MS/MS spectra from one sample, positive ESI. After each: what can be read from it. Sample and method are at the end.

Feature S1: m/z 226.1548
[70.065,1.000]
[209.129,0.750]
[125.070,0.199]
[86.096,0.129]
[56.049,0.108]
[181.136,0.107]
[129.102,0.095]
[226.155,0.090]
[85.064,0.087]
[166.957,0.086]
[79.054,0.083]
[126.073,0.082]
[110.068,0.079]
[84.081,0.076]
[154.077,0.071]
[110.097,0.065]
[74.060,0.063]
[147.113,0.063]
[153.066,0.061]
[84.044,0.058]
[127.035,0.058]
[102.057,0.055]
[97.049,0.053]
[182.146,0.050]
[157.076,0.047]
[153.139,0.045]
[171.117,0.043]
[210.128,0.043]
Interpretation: Ion formula C11H20N3O2+; adduct and structure open. Confidence 0.93. Elutes at 2.9 min.
Peaks:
- m/z 56.049 C3H6N+ (loss of C8H14N2O2)
- m/z 70.065 C4H8N+ (loss of C7H12N2O2)
- m/z 74.060 C3H8NO+ (loss of C8H12N2O)
- m/z 79.054 C6H7+ (loss of C5H13N3O2)
- m/z 84.044 C4H6NO+ (loss of C7H14N2O)
- m/z 84.081 C5H10N+ (loss of C6H10N2O2)
- m/z 85.064 C5H9O+ (loss of C6H11N3O)
- m/z 86.096 C5H12N+ (loss of C6H8N2O2)
- m/z 110.097 C7H12N+ (loss of C4H8N2O2)
- m/z 125.070 C6H9N2O+ (loss of C5H11NO)
- m/z 129.102 C6H13N2O+ (loss of C5H7NO)
- m/z 147.113 C6H15N2O2+ (loss of C5H5N)
- m/z 153.066 C7H9N2O2+ (loss of C4H11N)
- m/z 153.139 C9H17N2+ (loss of C2H3NO2)
- m/z 209.129 C11H17N2O2+ (loss of NH3)
- m/z 226.155 C11H20N3O2+ precursor

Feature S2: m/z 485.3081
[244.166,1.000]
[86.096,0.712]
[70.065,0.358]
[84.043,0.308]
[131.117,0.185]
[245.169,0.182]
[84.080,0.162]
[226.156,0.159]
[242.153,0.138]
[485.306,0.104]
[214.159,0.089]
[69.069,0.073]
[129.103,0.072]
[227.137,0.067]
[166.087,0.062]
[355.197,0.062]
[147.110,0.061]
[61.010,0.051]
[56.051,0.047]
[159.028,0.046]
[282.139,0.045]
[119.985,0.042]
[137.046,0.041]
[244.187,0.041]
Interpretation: Ion C22H41N6O6+, likely [M+H]+ of C22H40N6O6; structure open. Class: Polypeptides. Confidence 0.95. Elutes at 2.9 min.
Chance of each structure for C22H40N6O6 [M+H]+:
- CCC(C)C(N)C(=O)NC(CCC(N)=O)C(=O)N1CCCC1C(=O)NC(CCCCN)C(=O)O (in silico) (0.17)
- CC(C)CC(N)C(=O)NC(CCC(N)=O)C(=O)N1CCCC1C(=O)NC(CCCCN)C(=O)O (in silico) (0.03)
- none of these (0.80)
Peaks:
- m/z 69.069 C5H9+
- m/z 70.065 C4H8N+
- m/z 84.080 C5H10N+
- m/z 86.096 C5H12N+
- m/z 129.103 C6H13N2O+
- m/z 131.117 C6H15N2O+
- m/z 137.046 C5H5N4O+
- m/z 159.028 C6H7O5+
- m/z 166.087 C9H12NO2+
- m/z 214.159 C15H20N+
- m/z 226.156 C11H20N3O2+
- m/z 244.166 C11H22N3O3+
- m/z 355.197 C16H27N4O5+ (loss of C6H14N2O)
- m/z 485.306 C22H41N6O6+ precursor

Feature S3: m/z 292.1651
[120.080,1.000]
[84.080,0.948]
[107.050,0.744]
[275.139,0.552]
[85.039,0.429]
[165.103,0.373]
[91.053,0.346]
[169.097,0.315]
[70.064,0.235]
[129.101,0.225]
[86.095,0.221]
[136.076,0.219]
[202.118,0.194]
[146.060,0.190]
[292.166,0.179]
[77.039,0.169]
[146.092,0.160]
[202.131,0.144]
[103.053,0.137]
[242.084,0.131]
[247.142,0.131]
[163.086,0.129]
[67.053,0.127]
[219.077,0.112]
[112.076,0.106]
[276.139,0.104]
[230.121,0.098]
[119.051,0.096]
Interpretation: Best ion formula, uncertain: C15H22N3O3+. Confidence 0.78. Elutes at 2.8 min.
Peaks:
- m/z 67.053 C5H7+
- m/z 70.064 C4H8N+
- m/z 77.039 C6H5+
- m/z 84.080 C5H10N+
- m/z 85.039 C3H5N2O+
- m/z 107.050 C7H7O+ (loss of C8H15N3O2)
- m/z 112.076 C6H10NO+ (loss of C9H12N2O2)
- m/z 120.080 C8H10N+ (loss of C7H12N2O3)
- m/z 129.101 C6H13N2O+ (loss of C9H9NO2)
- m/z 136.076 C8H10NO+ (loss of C7H12N2O2)
- m/z 146.060 C9H8NO+ (loss of C6H14N2O2)
- m/z 146.092 C5H12N3O2+ (loss of C10H10O)
- m/z 163.086 C9H11N2O+ (loss of C6H11NO2)
- m/z 165.103 C9H13N2O+ (loss of C6H9NO2)
- m/z 169.097 C8H13N2O2+ (loss of C7H9NO)
- m/z 202.118 C8H16N3O3+ (loss of C7H6)
- m/z 219.077 C11H11N2O3+ (loss of C4H11N)
- m/z 275.139 C15H19N2O3+ (loss of NH3)
- m/z 292.166 C15H22N3O3+ precursor

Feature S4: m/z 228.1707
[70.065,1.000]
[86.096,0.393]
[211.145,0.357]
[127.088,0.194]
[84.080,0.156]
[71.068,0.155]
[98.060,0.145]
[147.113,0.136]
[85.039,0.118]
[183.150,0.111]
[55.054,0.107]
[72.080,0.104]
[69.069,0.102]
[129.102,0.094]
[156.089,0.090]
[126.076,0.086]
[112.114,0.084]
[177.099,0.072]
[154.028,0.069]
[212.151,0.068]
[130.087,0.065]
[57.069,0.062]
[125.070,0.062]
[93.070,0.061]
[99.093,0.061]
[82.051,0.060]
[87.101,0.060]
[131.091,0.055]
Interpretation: Ion C11H22N3O2+, likely [M+H]+ of C11H21N3O2; structure open. Confidence 0.76. Elutes at 2.9 min.
Chance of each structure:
- Cyclo(proline-leucine), CC(C)CC1NC(=O)C2CCCN2C1=O as [M+NH4]+ (0.13)
- CCC(C)C(NC(=O)C1CCCN1)C(N)=O as [M+H]+ (in silico) (0.10)
- none of these (0.77)
Peaks:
- m/z 55.054 C4H7+ (loss of C7H15N3O2)
- m/z 57.069 C4H9+ (loss of C7H13N3O2)
- m/z 69.069 C5H9+ (loss of C6H13N3O2)
- m/z 70.065 C4H8N+ (loss of C7H14N2O2)
- m/z 72.080 C4H10N+ (loss of C7H12N2O2)
- m/z 85.039 C3H5N2O+ (loss of C8H17NO)
- m/z 86.096 C5H12N+ (loss of C6H10N2O2)
- m/z 93.070 C7H9+ (loss of C4H13N3O2)
- m/z 98.060 C5H8NO+ (loss of C6H14N2O)
- m/z 125.070 C6H9N2O+ (loss of C5H13NO)
- m/z 129.102 C6H13N2O+ (loss of C5H9NO)
- m/z 130.087 C6H12NO2+ (loss of C5H10N2)
- m/z 147.113 C6H15N2O2+ (loss of C5H7N)
- m/z 183.150 C10H19N2O+ (loss of CH3NO)
- m/z 211.145 C11H19N2O2+ (loss of NH3)

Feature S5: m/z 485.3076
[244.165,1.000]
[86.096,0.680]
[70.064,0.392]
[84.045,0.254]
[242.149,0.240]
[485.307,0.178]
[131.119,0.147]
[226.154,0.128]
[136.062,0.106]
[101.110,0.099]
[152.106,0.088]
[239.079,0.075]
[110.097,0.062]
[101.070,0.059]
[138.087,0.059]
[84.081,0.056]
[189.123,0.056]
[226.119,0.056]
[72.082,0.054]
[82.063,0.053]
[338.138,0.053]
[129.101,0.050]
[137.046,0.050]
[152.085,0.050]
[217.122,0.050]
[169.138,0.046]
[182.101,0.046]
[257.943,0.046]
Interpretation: Ion C22H41N6O6+, likely [M+H]+ of C22H40N6O6; structure open. Class: Polypeptides. Confidence 0.91. Elutes at 2.9 min.
Chance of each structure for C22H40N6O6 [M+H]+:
- CCC(C)C(N)C(=O)NC(CCC(N)=O)C(=O)N1CCCC1C(=O)NC(CCCCN)C(=O)O (in silico) (0.17)
- CC(C)CC(N)C(=O)NC(CCC(N)=O)C(=O)N1CCCC1C(=O)NC(CCCCN)C(=O)O (in silico) (0.03)
- none of these (0.80)
Peaks:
- m/z 70.064 C4H8N+
- m/z 84.045 C4H6NO+
- m/z 84.081 C5H10N+
- m/z 86.096 C5H12N+
- m/z 110.097 C7H12N+
- m/z 131.119 C6H15N2O+
- m/z 136.062 C5H6N5+
- m/z 137.046 C5H5N4O+
- m/z 138.087 C3H12N3O3+
- m/z 189.123 C8H17N2O3+
- m/z 217.122 C14H17O2+
- m/z 226.119 C10H16N3O3+
- m/z 242.149 C11H20N3O3+
- m/z 244.165 C11H22N3O3+
- m/z 485.307 C22H41N6O6+ precursor

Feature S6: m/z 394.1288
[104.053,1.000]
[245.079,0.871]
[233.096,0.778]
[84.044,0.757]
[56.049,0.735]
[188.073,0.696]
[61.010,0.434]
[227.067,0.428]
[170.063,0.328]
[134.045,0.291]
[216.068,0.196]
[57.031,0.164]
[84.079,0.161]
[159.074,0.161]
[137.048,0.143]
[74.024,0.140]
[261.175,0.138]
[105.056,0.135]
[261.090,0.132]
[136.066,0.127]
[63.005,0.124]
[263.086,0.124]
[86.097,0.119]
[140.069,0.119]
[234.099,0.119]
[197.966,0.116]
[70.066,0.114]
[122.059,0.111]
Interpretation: Ion C14H24N3O8S+, likely [M+H]+ of C14H23N3O8S; structure open. Confidence 0.96. Elutes at 2.9 min.
Chance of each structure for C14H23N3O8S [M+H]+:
- Met-Glu-Asp, CSCCC(N)C(=O)NC(CCC(=O)O)C(=O)NC(CC(=O)O)C(=O)O (0.47)
- none of these (0.53)
Peaks:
- m/z 56.049 C3H6N+
- m/z 61.010 C2H5S+
- m/z 74.024 C2H4NO2+
- m/z 84.044 C4H6NO+
- m/z 86.097 C5H12N+
- m/z 104.053 C4H10NS+
- m/z 122.059 C7H8NO+
- m/z 134.045 C4H8NO4+
- m/z 137.048 C7H7NO2+•
- m/z 170.063 C8H12NOS+
- m/z 188.073 C8H14NO2S+
- m/z 216.068 C9H14NO3S+ (loss of C5H10N2O5)
- m/z 227.067 C9H11N2O5+ (loss of C5H13NO3S)
- m/z 233.096 C9H17N2O3S+ (loss of C5H7NO5)
- m/z 245.079 C12H11N3O3+•
- m/z 261.090 C10H17N2O4S+ (loss of C4H7NO4)
- m/z 263.086 C13H15N2O2S+ (loss of CH9NO6)

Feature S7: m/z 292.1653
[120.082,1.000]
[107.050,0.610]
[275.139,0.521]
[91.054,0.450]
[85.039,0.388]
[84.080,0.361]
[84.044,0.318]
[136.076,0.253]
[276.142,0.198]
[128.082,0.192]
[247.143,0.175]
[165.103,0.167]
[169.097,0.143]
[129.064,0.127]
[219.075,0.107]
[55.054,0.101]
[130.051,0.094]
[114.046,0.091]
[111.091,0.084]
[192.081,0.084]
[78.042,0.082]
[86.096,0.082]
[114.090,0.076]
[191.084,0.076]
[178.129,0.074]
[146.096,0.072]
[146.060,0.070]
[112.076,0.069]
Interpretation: Best ion formula, uncertain: C15H22N3O3+. Confidence 0.78. Elutes at 2.9 min.
Peaks:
- m/z 55.054 C4H7+
- m/z 84.044 C4H6NO+
- m/z 84.080 C5H10N+
- m/z 85.039 C3H5N2O+
- m/z 86.096 C5H12N+
- m/z 91.054 C7H7+
- m/z 107.050 C7H7O+ (loss of C8H15N3O2)
- m/z 111.091 C6H11N2+ (loss of C9H11NO3)
- m/z 112.076 C6H10NO+ (loss of C9H12N2O2)
- m/z 114.090 C6H12NO+ (loss of C9H10N2O2)
- m/z 120.082 C8H10N+ (loss of C7H12N2O3)
- m/z 128.082 C5H10N3O+ (loss of C10H12O2)
- m/z 136.076 C8H10NO+ (loss of C7H12N2O2)
- m/z 146.060 C9H8NO+ (loss of C6H14N2O2)
- m/z 146.096 C10H12N+ (loss of C5H10N2O3)
- m/z 165.103 C9H13N2O+ (loss of C6H9NO2)
- m/z 169.097 C8H13N2O2+ (loss of C7H9NO)
- m/z 192.081 C14H10N+ (loss of CH12N2O3)
- m/z 275.139 C15H19N2O3+ (loss of NH3)

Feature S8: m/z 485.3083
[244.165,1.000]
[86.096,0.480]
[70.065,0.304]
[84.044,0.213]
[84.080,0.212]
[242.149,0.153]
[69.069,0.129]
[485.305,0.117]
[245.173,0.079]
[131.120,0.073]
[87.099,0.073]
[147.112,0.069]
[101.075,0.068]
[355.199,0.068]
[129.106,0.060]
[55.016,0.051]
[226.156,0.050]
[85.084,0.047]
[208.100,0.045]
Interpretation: Ion C22H41N6O6+, likely [M+H]+ of C22H40N6O6; structure open. Class: Polypeptides. Confidence 0.96. Elutes at 2.9 min.
Chance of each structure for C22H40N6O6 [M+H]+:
- CCC(C)C(N)C(=O)NC(CCC(N)=O)C(=O)N1CCCC1C(=O)NC(CCCCN)C(=O)O (in silico) (0.17)
- CC(C)CC(N)C(=O)NC(CCC(N)=O)C(=O)N1CCCC1C(=O)NC(CCCCN)C(=O)O (in silico) (0.03)
- none of these (0.80)
Peaks:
- m/z 69.069 C5H9+
- m/z 70.065 C4H8N+
- m/z 84.044 C4H6NO+
- m/z 84.080 C5H10N+
- m/z 86.096 C5H12N+
- m/z 147.112 C6H15N2O2+
- m/z 242.149 C11H20N3O3+
- m/z 244.165 C11H22N3O3+
- m/z 245.173 C9H21N6O2+
- m/z 485.305 C22H41N6O6+ precursor

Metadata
Organism or sample type: Pseudomonas aeruginosa
Mass spectrometer: timsTOF Pro
Study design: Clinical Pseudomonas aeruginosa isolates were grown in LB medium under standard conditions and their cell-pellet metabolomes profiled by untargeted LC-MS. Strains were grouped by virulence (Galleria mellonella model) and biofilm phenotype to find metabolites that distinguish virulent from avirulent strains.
Time: grown to OD600 about 2
Material: bacterial cell pellet
Strain: isolate F1764
Medium: LB medium
Method: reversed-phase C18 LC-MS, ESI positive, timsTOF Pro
Extract: methanol
Data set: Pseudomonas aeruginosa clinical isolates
